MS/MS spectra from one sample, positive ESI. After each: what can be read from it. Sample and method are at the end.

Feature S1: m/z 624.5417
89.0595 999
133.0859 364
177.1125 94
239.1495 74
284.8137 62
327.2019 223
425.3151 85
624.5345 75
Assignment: Ion C34H74NO8+, likely [M+NH4]+ of C34H70O8; structure open. Retention 13.1 min.
Candidates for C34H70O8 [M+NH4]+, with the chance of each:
- 0.15 CCCCCCCCCCCCCCCCCCCCOCCOCCOCCOCCOCCOCCOCCO (in silico)
- 0.12 CC(C)CCCC(C)CCCC(C)CCCC(C)CCOCCOCCOCCOCCOCCOCCOCCO
- 0.73 none of these
Peak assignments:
- 624.5345 = C34H74NO8+ (precursor)
- 327.2019 = C14H31O8+
- 239.1495 = C10H23O6+

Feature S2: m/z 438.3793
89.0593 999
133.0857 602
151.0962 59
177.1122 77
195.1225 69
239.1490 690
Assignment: Ion C23H52NO6+, likely [M+NH4]+ of C23H48O6; structure open. Retention 11.5 min.
Candidates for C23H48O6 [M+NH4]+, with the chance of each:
- 0.13 2-[2-[2-[2-(2-tridecoxyethoxy)ethoxy]ethoxy]ethoxy]ethanol, CCCCCCCCCCCCCOCCOCCOCCOCCOCCO
- 0.08 CCCCCCCCCCCC(C)OCCOCCOCCOCCOCCO (in silico)
- 0.03 CCCCCCCC(CCCCC)OCCOCCOCCOCCOCCO
- 0.76 none of these
Peak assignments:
- 239.1490 = C10H23O6+
- 195.1225 = C8H19O5+
- 151.0962 = C6H15O4+

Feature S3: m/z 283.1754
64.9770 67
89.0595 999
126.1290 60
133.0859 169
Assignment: Composition C12H27O7+; not identified further. May be an in-source fragment. Retention 12.6 min.
Peak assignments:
- 133.0859 = C6H13O3+
- 89.0595 = C4H9O2+

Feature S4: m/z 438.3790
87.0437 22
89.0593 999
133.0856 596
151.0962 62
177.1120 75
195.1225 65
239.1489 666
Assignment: Ion C23H52NO6+, likely [M+NH4]+ of C23H48O6; structure open. Retention 13.3 min.
Candidates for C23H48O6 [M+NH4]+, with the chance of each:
- 0.13 2-[2-[2-[2-(2-tridecoxyethoxy)ethoxy]ethoxy]ethoxy]ethanol, CCCCCCCCCCCCCOCCOCCOCCOCCOCCO
- 0.08 CCCCCCCCCCCC(C)OCCOCCOCCOCCOCCO (in silico)
- 0.03 CCCCCCCC(CCCCC)OCCOCCOCCOCCOCCO
- 0.76 none of these
Peak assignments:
- 239.1489 = C10H23O6+
- 195.1225 = C8H19O5+
- 151.0962 = C6H15O4+

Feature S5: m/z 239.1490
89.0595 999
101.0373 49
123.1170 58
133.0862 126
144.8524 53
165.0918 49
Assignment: Composition C10H23O6+; not identified further. May be an in-source fragment. Retention 12.0 min.
Peak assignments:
- 133.0862 = C6H13O3+
- 123.1170 = C9H15+
- 89.0595 = C4H9O2+

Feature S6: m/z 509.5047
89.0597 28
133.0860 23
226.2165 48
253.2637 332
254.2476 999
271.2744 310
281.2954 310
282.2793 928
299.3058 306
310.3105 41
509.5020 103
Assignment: Ion C32H65N2O2+, likely [M+H]+ of C32H64N2O2; structure open. Likely class: Fatty Acyls. Retention 12.4 min.
Candidates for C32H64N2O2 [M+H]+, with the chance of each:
- 0.50 N-[2-(tetradecanoylamino)ethyl]hexadecanamide, CCCCCCCCCCCCCCCC(=O)NCCNC(=O)CCCCCCCCCCCCC
- 0.50 none of these
Peak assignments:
- 509.5020 = C32H65N2O2+ (precursor)
- 310.3105 = C20H40NO+
- 299.3058 = C18H39N2O+
- 282.2793 = C18H36NO+
- 281.2954 = C18H37N2+
- 271.2744 = C16H35N2O+
- 254.2476 = C16H32NO+
- 253.2637 = C16H33N2+
- 226.2165 = C14H28NO+

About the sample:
Organism: Amycolatopsis japonicum
Instrument: Orbitrap ID-X
Preparation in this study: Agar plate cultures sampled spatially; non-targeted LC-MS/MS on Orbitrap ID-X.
Setting: agar plate
Project: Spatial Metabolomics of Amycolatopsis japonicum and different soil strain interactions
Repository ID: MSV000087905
